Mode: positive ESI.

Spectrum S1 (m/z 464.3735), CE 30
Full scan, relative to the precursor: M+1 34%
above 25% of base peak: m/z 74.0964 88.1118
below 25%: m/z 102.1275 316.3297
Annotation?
The ion is C28H50NO4+. tR 1234 s.
Fragment ions: 102.1275 C6H16N+ | 88.1118 C5H14N+ | 74.0964 C4H12N+

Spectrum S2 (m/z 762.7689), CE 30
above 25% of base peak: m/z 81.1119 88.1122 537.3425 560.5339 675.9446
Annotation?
Unassigned. tR 1234 s.

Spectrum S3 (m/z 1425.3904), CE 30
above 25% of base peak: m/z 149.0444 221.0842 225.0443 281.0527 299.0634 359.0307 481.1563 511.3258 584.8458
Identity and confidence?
No annotation. tR 1235 s.

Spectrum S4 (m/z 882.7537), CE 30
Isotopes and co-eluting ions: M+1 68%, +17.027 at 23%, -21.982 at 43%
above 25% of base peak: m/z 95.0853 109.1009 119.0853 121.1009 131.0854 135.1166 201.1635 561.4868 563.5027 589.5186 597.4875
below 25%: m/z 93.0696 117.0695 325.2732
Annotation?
[M+NH4]+ of TG 53:6, C56H96O6 (rule-based lipid annotation). tR 1235 s.
Fragment ions: 597.4875 C39H65O4+ | 589.5186 C38H69O4+ | 563.5027 C36H67O4+ | 561.4868 C36H65O4+ | 325.2732 C20H37O3+ | 201.1635 C15H21+ | 135.1166 C10H15+ | 131.0854 C10H11+ | 121.1009 C9H13+ | 119.0853 C9H11+ | 117.0695 C9H9+ | 109.1009 C8H13+ | 95.0853 C7H11+ | 93.0696 C7H9+

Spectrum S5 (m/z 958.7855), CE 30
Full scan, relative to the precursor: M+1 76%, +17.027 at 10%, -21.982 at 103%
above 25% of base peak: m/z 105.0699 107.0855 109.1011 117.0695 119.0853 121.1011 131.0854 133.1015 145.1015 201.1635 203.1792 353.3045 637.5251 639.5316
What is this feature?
The ion is C62H104NO6+. tR 1235 s.
Fragment ions: 637.5251 C38H71NO6+• | 353.3045 C22H41O3+ | 203.1792 C15H23+ | 201.1635 C15H21+ | 145.1015 C11H13+ | 133.1015 C10H13+ | 131.0854 C10H11+ | 121.1011 C9H13+ | 119.0853 C9H11+ | 117.0695 C9H9+ | 109.1011 C8H13+ | 107.0855 C8H11+ | 105.0699 C8H9+

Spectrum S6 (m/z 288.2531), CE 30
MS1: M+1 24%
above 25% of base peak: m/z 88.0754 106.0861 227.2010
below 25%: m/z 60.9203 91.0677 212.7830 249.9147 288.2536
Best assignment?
Lauryl diethanolamide, CCCCCCCCCCCC(=O)N(CCO)CCO or a close isomer (C16H33NO3, [M+H]+). tR 1235 s.
Candidates for C16H33NO3 [M+H]+, with the chance of each: Lauryl diethanolamide, CCCCCCCCCCCC(=O)N(CCO)CCO, p=16% | other, p=84%
Fragment ions: 288.2536 C16H34NO3+ (precursor) | 227.2010 C14H27O2+ | 106.0861 C4H12NO2+ | 88.0754 C4H10NO+

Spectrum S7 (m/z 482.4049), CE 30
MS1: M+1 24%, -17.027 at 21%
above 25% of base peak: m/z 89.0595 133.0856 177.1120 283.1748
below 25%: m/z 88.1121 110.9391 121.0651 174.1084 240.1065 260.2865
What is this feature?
Likely formula C25H52O7 ([M+NH4]+, ion C25H56NO7+). tR 1235 s.
Candidates for C25H52O7 [M+NH4]+, with the chance of each: CCCCCCCCCCCCCOCCOCCOCCOCCOCCOCCO, p=28% | CCCCCCCCCCCC(C)OCCOCCOCCOCCOCCOCCO (in silico), p=6% | other, p=66%
Fragment ions: 283.1748 C12H27O7+ | 121.0651 C8H9O+

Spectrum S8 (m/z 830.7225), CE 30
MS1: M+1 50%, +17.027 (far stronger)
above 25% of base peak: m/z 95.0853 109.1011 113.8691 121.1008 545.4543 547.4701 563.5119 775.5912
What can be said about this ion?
Likely formula C52H92O6 ([M+NH4]+, ion C52H96NO6+). Class: Glycerolipids. tR 1235 s.
Fragment ions: 547.4701 C35H63O4+ | 545.4543 C35H61O4+ | 121.1008 C9H13+ | 109.1011 C8H13+ | 95.0853 C7H11+

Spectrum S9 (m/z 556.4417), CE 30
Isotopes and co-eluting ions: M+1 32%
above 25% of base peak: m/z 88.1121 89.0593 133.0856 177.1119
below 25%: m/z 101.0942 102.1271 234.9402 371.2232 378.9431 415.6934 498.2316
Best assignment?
The ion is C28H62NO9+. tR 1236 s.
Fragment ions: 177.1119 C8H17O4+ | 133.0856 C6H13O3+ | 89.0593 C4H9O2+

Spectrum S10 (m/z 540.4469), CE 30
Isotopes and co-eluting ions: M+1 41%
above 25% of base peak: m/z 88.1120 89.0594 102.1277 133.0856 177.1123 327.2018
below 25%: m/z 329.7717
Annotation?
The ion is C28H62NO8+. tR 1236 s.
Fragment ions: 327.2018 C14H31O8+

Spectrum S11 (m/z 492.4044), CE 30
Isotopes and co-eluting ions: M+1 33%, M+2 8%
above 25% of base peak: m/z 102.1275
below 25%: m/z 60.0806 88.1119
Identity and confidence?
Best ion formula, uncertain: C30H54NO4+. tR 1237 s.
Fragment ions: 102.1275 C6H16N+ | 88.1119 C5H14N+

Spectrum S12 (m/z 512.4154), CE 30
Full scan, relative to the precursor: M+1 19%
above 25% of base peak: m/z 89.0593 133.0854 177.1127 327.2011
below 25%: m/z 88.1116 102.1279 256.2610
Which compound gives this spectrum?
The ion is C26H58NO8+. tR 1237 s.
Fragment ions: 327.2011 C14H31O8+ | 177.1127 C8H17O4+ | 133.0854 C6H13O3+ | 89.0593 C4H9O2+

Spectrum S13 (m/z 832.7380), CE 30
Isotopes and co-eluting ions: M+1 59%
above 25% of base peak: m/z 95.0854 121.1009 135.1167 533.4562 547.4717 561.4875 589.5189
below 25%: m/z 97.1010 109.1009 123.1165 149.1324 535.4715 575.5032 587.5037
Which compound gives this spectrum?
triacylglycerol; TG 49:3; C52H94O6; [M+NH4]+. tR 1238 s.
Fragment ions: 589.5189 C38H69O4+ | 587.5037 C38H67O4+ | 575.5032 C37H67O4+ | 561.4875 C36H65O4+ | 547.4717 C35H63O4+ | 535.4715 C34H63O4+ | 533.4562 C34H61O4+ | 149.1324 C11H17+ | 135.1167 C10H15+ | 123.1165 C9H15+ | 121.1009 C9H13+ | 109.1009 C8H13+ | 97.1010 C7H13+ | 95.0854 C7H11+

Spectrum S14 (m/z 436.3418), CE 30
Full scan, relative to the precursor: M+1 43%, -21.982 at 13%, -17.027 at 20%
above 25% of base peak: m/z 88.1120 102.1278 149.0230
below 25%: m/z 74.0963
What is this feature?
The ion is C26H46NO4+. tR 1238 s.
Fragment ions: 149.0230 C8H5O3+ | 102.1278 C6H16N+ | 88.1120 C5H14N+ | 74.0963 C4H12N+

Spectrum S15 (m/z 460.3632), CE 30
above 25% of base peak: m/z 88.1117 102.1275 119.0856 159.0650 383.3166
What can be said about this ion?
The ion is C25H50NO6+. tR 1239 s.
Fragment ions: 159.0650 C7H11O4+ | 119.0856 C9H11+

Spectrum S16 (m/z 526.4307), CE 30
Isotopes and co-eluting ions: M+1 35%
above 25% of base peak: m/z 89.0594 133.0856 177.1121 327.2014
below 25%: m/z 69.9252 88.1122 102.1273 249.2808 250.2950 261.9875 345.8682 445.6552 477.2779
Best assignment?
The ion is C27H60NO8+. tR 1239 s.
Fragment ions: 327.2014 C14H31O8+

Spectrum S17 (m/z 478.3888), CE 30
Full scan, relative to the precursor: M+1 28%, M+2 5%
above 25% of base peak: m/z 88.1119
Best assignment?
The ion is C29H52NO4+. tR 1240 s.
Fragment ions: 88.1119 C5H14N+

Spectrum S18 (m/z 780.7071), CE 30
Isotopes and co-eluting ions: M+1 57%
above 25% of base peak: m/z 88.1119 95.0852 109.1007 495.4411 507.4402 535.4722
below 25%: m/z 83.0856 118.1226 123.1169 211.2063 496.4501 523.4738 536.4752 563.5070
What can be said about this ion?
The ion is C48H94NO6+. tR 1240 s.
Fragment ions: 535.4722 C34H63O4+ | 507.4402 C32H59O4+ | 495.4411 C31H59O4+ | 123.1169 C9H15+ | 109.1007 C8H13+ | 95.0852 C7H11+ | 83.0856 C6H11+

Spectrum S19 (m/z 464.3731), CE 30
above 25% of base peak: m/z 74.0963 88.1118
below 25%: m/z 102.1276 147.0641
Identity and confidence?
The ion is C28H50NO4+. tR 1240 s.
Fragment ions: 147.0641 C6H11O4+ | 102.1276 C6H16N+ | 88.1118 C5H14N+ | 74.0963 C4H12N+

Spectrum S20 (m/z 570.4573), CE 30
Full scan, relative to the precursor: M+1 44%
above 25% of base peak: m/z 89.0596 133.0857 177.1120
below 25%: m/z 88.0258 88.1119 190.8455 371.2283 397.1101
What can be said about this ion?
Likely formula C29H60O9 ([M+NH4]+, ion C29H64NO9+). tR 1240 s.
Candidates for C29H60O9 [M+NH4]+, with the chance of each: CCCCCCCCCCCC(C)OCCOCCOCCOCCOCCOCCOCCOCCO, p=26% | CCCCCCCCCCCCCOCCOCCOCCOCCOCCOCCOCCOCCO, p=14% | CCCCCCCCCCC(CC)OCCOCCOCCOCCOCCOCCOCCOCCO (in silico), p=4% | CCCCCCC(CCCCCC)OCCOCCOCCOCCOCCOCCOCCOCCO (in silico), p=3% | other, p=53%
Fragment ions: 177.1120 C8H17O4+ | 133.0857 C6H13O3+ | 89.0596 C4H9O2+

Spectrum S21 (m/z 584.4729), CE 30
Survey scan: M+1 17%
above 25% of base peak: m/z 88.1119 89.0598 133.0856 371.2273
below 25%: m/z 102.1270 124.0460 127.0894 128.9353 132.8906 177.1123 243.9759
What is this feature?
The ion is C30H66NO9+. Class: Organooxygen compounds. tR 1240 s.
Fragment ions: 371.2273 C16H35O9+ | 177.1123 C8H17O4+ | 133.0856 C6H13O3+ | 89.0598 C4H9O2+

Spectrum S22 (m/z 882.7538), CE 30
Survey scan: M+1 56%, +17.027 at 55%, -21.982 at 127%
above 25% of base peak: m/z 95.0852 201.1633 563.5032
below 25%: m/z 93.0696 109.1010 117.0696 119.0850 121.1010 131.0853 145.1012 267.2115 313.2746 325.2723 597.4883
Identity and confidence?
Best ion formula, uncertain: C56H100NO6+. tR 1241 s.
Fragment ions: 597.4883 C39H65O4+ | 563.5032 C36H67O4+ | 325.2723 C20H37O3+ | 201.1633 C15H21+ | 145.1012 C11H13+ | 131.0853 C10H11+ | 121.1010 C9H13+ | 119.0850 C9H11+ | 117.0696 C9H9+ | 109.1010 C8H13+ | 95.0852 C7H11+ | 93.0696 C7H9+

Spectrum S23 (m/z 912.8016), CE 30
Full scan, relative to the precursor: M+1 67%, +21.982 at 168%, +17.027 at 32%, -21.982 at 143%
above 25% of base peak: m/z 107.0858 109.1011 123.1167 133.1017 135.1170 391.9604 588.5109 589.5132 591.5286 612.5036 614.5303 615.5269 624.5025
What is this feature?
Likely formula C58H102O6 ([M+NH4]+, ion C58H106NO6+). tR 1241 s.
Fragment ions: 588.5109 C38H68O4+• | 135.1170 C10H15+ | 133.1017 C10H13+ | 123.1167 C9H15+ | 109.1011 C8H13+ | 107.0858 C8H11+

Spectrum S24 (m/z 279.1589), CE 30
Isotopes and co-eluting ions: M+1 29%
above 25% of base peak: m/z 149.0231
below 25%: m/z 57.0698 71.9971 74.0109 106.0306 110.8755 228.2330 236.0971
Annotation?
Likely formula C16H22O4 ([M+H]+, ion C16H23O4+). tR 1242 s.
Candidates for C16H22O4 [M+H]+, with the chance of each: Dibutyl phthalate, CCCCOC(=O)c1ccccc1C(=O)OCCCC, p=30% | Diisobutyl phthalate, CC(C)COC(=O)c1ccccc1C(=O)OCC(C)C, p=14% | MEHP, CCCCC(CC)COC(=O)c1ccccc1C(=O)O, p=4% | other, p=52%
Fragment ions: 149.0231 C8H5O3+ | 57.0698 C4H9+

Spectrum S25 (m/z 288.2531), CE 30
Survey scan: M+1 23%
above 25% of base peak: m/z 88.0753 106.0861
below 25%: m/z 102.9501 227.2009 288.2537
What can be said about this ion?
Lauryl diethanolamide, CCCCCCCCCCCC(=O)N(CCO)CCO or a close isomer (C16H33NO3, [M+H]+). tR 1242 s.
Candidates for C16H33NO3 [M+H]+, with the chance of each: Lauryl diethanolamide, CCCCCCCCCCCC(=O)N(CCO)CCO, p=16% | other, p=84%
Fragment ions: 288.2537 C16H34NO3+ (precursor) | 227.2009 C14H27O2+ | 106.0861 C4H12NO2+ | 88.0753 C4H10NO+

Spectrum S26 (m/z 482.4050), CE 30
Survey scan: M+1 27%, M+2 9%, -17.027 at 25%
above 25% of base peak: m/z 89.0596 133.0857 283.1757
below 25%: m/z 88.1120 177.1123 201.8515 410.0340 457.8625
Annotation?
The ion is C25H56NO7+. tR 1242 s.

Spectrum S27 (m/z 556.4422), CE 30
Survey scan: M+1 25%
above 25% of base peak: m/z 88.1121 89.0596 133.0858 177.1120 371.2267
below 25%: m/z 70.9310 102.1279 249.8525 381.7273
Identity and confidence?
The ion is C28H62NO9+. tR 1242 s.
Fragment ions: 371.2267 C16H35O9+ | 177.1120 C8H17O4+ | 133.0858 C6H13O3+ | 89.0596 C4H9O2+

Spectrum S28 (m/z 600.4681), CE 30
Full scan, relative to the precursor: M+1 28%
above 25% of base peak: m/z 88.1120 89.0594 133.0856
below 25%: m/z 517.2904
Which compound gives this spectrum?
The ion is C30H66NO10+. Class: Organooxygen compounds. tR 1242 s.
Fragment ions: 133.0856 C6H13O3+ | 89.0594 C4H9O2+

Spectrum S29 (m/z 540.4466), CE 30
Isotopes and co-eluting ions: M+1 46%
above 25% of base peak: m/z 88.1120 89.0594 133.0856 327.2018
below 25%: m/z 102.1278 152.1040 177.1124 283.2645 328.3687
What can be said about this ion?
The ion is C28H62NO8+. tR 1242 s.

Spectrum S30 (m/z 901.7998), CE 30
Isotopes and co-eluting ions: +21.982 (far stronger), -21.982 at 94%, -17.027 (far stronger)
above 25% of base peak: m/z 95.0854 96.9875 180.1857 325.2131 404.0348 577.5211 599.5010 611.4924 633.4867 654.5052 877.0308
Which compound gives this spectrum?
Not annotated. tR 1242 s.

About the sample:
Source: Caenorhabditis elegans
Acquired on: Thermo Orbitrap ID-X Tribrid
Method: positive mode lipidomics, C18
Material: whole worms (day 1 adults)
Genotype: osm-8(dr170) mutant
Time: day 1 adult
Medium: NGM plates with OP50, 51 mM NaCl
Sample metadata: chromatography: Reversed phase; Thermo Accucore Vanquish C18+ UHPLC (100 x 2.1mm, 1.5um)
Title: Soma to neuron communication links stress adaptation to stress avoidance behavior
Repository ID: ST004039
